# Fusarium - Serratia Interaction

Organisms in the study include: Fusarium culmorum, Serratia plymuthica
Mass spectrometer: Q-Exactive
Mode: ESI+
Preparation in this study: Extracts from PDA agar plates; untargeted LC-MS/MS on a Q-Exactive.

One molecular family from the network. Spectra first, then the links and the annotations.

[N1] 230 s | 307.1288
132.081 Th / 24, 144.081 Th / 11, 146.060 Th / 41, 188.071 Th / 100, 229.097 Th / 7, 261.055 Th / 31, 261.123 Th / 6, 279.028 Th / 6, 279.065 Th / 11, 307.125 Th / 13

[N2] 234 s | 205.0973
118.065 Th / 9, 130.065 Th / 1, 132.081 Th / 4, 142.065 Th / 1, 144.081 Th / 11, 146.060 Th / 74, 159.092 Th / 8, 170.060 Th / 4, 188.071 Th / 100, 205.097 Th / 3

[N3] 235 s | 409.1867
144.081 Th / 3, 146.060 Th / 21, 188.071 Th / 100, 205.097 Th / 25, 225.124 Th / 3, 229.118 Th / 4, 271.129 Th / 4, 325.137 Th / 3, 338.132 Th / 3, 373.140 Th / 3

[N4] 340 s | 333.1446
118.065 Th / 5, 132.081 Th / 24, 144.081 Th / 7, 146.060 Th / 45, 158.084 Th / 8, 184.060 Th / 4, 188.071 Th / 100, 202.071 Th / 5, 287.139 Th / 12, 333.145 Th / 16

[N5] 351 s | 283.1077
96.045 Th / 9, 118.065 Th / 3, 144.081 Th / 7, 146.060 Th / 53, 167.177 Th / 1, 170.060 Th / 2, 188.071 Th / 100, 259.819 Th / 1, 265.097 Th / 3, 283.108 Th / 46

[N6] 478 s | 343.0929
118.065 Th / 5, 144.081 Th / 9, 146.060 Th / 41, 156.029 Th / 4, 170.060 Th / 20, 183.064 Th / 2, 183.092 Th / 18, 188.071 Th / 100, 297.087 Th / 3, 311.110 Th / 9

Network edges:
N4 - N2: 128.047 (+C6H8O3)
N6 - N2: 137.996 (+C6H2O4)
N1 - N2: 102.032 (+C4H6O3)
N3 - N2: 204.089 (+C11H12N2O2)
N4 - N5: 50.037 (+CH6O2)

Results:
N2: Tryptophan, C11H12N2O2, [M+H]+, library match (level 2). SMILES NC(Cc1c[nH]c2ccccc12)C(=O)O The isomer O=C(O)CNCc1c[nH]c2ccccc12 fits about as well. Compound class: Indoles and derivatives.
N4: Fragments: 188.071 C11H10NO2+, 146.060 C9H8NO+, 132.081 C9H10N+. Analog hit: a known compound | O=C(O)CCCC(NC(Cc1c[nH]c2ccccc12)C(=O)O)C(=O)O | [M+H]+ | delta -15.9949 | -O. Likely C17H20N2O5, observed as [M+H]+. Reads as one oxygen fewer (a deoxy form).
N6: Tentative composition C17H15N2O6+.
N1: C15H19N2O5+; most likely C15H18N2O5 as [M+H]+. No structure assigned. Likely class: Carboxylic acids and derivatives.
N3: Composition C22H25N4O4+; not identified further. Likely class: Indoles and derivatives.
N5: Composition C16H15N2O3+; not identified further.
